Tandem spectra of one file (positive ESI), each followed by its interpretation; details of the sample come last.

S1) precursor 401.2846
93.070,"48" [C7H9+]; 105.070,"64" [C8H9+]; 107.086,"43" [C8H11+]; 109.065,"52" [C7H9O+]; 119.086,"71" [C9H11+]; 131.086,"61" [C10H11+]; 133.101,"80" [C10H13+]; 143.086,"40" [C11H11+]; 145.101,"100" [C11H13+]; 157.101,"59" [C12H13+]; 159.117,"42" [C12H15+]; 171.117,"31" [C13H15+]; 173.133,"53" [C13H17+]; 187.148,"37" [C14H19+].
Call: Precursor ion composition C29H37O+; no structure assigned. Observed at 5.6 min.

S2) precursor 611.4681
81.070,"50" [C6H9+]; 93.070,"42" [C7H9+]; 95.086,"53" [C7H11+]; 107.086,"32" [C8H11+]; 119.086,"43" [C9H11+]; 121.101,"39" [C9H13+]; 131.086,"29" [C10H11+]; 133.101,"42" [C10H13+]; 145.101,"30" [C11H13+]; 147.117,"48" [C11H15+]; 159.117,"36" [C12H15+]; 259.206,"49" [C18H27O+]; 335.259,"49" [C21H35O3+]; 611.468,"100" [C39H63O5+ precursor].
Call: Composition C39H63O5+; not identified further. (p = 0.99). Observed at 5.7 min.

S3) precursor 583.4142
93.070,"29" [C7H9+]; 105.070,"25" [C8H9+]; 107.086,"24" [C8H11+]; 119.086,"43" [C9H11+]; 121.101,"28" [C9H13+]; 133.101,"26" [C10H13+]; 145.102,"35" [C11H13+]; 147.080,"28"; 157.101,"22" [C12H13+]; 159.117,"23" [C12H15+]; 165.091,"65" [C10H13O2+]; 203.143,"27" [C14H19O+]; 221.154,"100" [C14H21O2+]; 583.414,"26" [C40H55O3+ precursor].
Call: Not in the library, but it fragments like Antheraxanthin (CC(C=CC=C(C)C=CC1=C(C)CC(O)CC1(C)C)=CC=CC=C(C)C=CC=C(C)C=CC12OC1(C)CC(O)CC2(C)C) offset by -2.0157 = -H2. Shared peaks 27, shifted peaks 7. So [M+H]+ of C40H54O3. The link is tentative. Observed at 5.8 min.

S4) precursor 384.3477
81.070,"9" [C6H9+]; 83.086,"25" [C6H11+]; 95.086,"12" [C7H11+]; 97.101,"11" [C7H13+]; 109.101,"7" [C8H13+]; 111.117,"10" [C8H15+]; 123.117,"9" [C9H15+]; 135.117,"9" [C10H15+]; 149.133,"8" [C11H17+]; 163.148,"9" [C12H19+]; 303.305,"14" [C22H39+ (CH7NO3 lost)]; 321.314,"14"; 338.342,"100" [C22H44NO+ (CH2O2 lost)]; 364.653,"8".
Call: Likely formula C23H45NO3 ([M+H]+, ion C23H46NO3+). (p = 0.95). Observed at 5.8 min.

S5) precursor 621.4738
81.070,"12" [C6H9+]; 83.086,"5" [C6H11+]; 95.086,"13" [C7H11+]; 111.044,"14" [C6H7O2+]; 137.060,"81" [C8H9O2+]; 147.117,"9" [C11H15+]; 161.096,"13" [C11H13O+]; 175.112,"5" [C12H15O+]; 203.180,"15" [C15H23+]; 231.175,"26" [C16H23O+]; 249.186,"17" [C16H25O2+]; 277.180,"100" [C17H25O3+]; 295.190,"35" [C17H27O4+]; 621.474,"34" [C37H65O7+ precursor].
Call: Best ion formula, uncertain: C37H65O7+. (p = 0.64). Observed at 7.7 min.

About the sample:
Organism or sample type: Cucumis melo (melon)
Acquired on: Q Exactive
Run details: treatment: co-inoculation Pseudomonas chlororaphis 1606 + Bacillus subtilis triple mutant; time: 5 days; material: leaves
Study: bacterized leaves
